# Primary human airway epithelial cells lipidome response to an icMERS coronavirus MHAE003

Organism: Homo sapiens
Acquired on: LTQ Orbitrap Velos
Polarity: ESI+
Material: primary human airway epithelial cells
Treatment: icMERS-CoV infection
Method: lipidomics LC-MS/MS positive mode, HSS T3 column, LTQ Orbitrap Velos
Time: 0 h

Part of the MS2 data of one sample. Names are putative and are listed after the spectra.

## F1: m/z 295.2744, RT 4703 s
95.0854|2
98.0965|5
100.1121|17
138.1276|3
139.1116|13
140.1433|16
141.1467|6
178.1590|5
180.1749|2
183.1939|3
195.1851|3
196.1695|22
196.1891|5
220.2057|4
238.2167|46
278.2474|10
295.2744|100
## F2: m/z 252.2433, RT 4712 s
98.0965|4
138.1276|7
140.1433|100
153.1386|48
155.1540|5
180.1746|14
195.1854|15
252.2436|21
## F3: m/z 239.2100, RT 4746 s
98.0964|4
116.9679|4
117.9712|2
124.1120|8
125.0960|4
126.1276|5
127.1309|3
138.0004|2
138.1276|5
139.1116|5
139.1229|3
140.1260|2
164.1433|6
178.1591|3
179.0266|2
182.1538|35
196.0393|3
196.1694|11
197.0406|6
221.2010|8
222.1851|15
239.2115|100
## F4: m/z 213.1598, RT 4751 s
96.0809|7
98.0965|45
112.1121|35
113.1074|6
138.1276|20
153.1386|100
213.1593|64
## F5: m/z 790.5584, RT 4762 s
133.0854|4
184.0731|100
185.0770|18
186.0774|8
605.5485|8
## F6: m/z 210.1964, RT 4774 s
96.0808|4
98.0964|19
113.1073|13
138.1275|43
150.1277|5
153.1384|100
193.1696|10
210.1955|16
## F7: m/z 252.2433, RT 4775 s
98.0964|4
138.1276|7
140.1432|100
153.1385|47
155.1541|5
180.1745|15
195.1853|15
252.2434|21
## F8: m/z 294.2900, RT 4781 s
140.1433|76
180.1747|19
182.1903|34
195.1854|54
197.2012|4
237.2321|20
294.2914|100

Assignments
F1 (295.2744): Ion C18H35N2O+, likely [M+H]+ of C18H34N2O; structure open. Confidence 0.84.
Fragment ions: m/z 295.2744 C18H35N2O+ (precursor); m/z 278.2474 C18H32NO+ (NH3 lost); m/z 238.2167 C15H28NO+ (C3H7N lost); m/z 220.2057 C15H26N+ (C3H9NO lost); m/z 196.1695 C12H22NO+ (C6H13N lost); m/z 195.1851 C12H23N2+; m/z 180.1749 C12H22N+; m/z 178.1590 C12H20N+; m/z 140.1433 C9H18N+; m/z 139.1116 C9H15O+; m/z 138.1276 C9H16N+; m/z 100.1121 C6H14N+; m/z 98.0965 C6H12N+; m/z 95.0854 C7H11+
F2 (252.2433): Ion C15H30N3+, likely [M+H]+ of C15H29N3; structure open.
Fragment ions: m/z 252.2436 C15H30N3+ (precursor); m/z 195.1854 C12H23N2+ (C3H7N lost); m/z 180.1746 C12H22N+ (C3H8N2 lost); m/z 155.1540 C9H19N2+ (C6H11N lost); m/z 153.1386 C9H17N2+ (C6H13N lost); m/z 140.1433 C9H18N+; m/z 138.1276 C9H16N+; m/z 98.0965 C6H12N+
F3 (239.2100): The ion is C14H27N2O+.
Fragment ions: m/z 239.2115 C14H27N2O+ (precursor); m/z 222.1851 C14H24NO+ (NH3 lost); m/z 221.2010 C14H25N2+ (H2O lost); m/z 196.1694 C12H22NO+ (C2H5N lost); m/z 182.1538 C11H20NO+ (C3H7N lost); m/z 178.1591 C12H20N+ (C2H7NO lost); m/z 164.1433 C11H18N+ (C3H9NO lost); m/z 139.1229 C8H15N2+; m/z 139.1116 C9H15O+; m/z 138.1276 C9H16N+; m/z 126.1276 C8H16N+; m/z 125.0960 C8H13O+; m/z 124.1120 C8H14N+; m/z 98.0964 C6H12N+
F4 (213.1598): Ion C11H21N2O2+, likely [M+H]+ of C11H20N2O2; structure open. Confidence 0.90.
Fragment ions: m/z 213.1593 C11H21N2O2+ (precursor); m/z 153.1386 C9H17N2+ (C2H4O2 lost); m/z 138.1276 C9H16N+ (C2H5NO2 lost); m/z 113.1074 C6H13N2+; m/z 112.1121 C7H14N+; m/z 98.0965 C6H12N+; m/z 96.0809 C6H10N+
F5 (790.5584): Ion C42H81NO10P+, likely [M+H]+ of C42H80NO10P; structure open. Confidence 0.90.
Fragment ions: m/z 605.5485 C39H73O4+; m/z 184.0731 C5H15NO4P+
F6 (210.1964): Ion C12H24N3+, likely [M+H]+ of C12H23N3; structure open. Confidence 0.85.
Fragment ions: m/z 210.1955 C12H24N3+ (precursor); m/z 193.1696 C12H21N2+ (NH3 lost); m/z 153.1384 C9H17N2+ (C3H7N lost); m/z 150.1277 C10H16N+ (C2H8N2 lost); m/z 138.1275 C9H16N+ (C3H8N2 lost); m/z 113.1073 C6H13N2+ (C6H11N lost); m/z 98.0964 C6H12N+; m/z 96.0808 C6H10N+
F7 (252.2433): Ion C15H30N3+, likely [M+H]+ of C15H29N3; structure open. Confidence 0.98.
Fragment ions: m/z 252.2434 C15H30N3+ (precursor); m/z 195.1853 C12H23N2+ (C3H7N lost); m/z 180.1745 C12H22N+ (C3H8N2 lost); m/z 155.1541 C9H19N2+ (C6H11N lost); m/z 153.1385 C9H17N2+ (C6H13N lost); m/z 140.1432 C9H18N+; m/z 138.1276 C9H16N+; m/z 98.0964 C6H12N+
F8 (294.2900): Ion C18H36N3+, likely [M+H]+ of C18H35N3; structure open.
Fragment ions: m/z 294.2914 C18H36N3+ (precursor); m/z 237.2321 C15H29N2+ (C3H7N lost); m/z 197.2012 C12H25N2+ (C6H11N lost); m/z 195.1854 C12H23N2+ (C6H13N lost); m/z 182.1903 C12H24N+; m/z 180.1747 C12H22N+; m/z 140.1433 C9H18N+
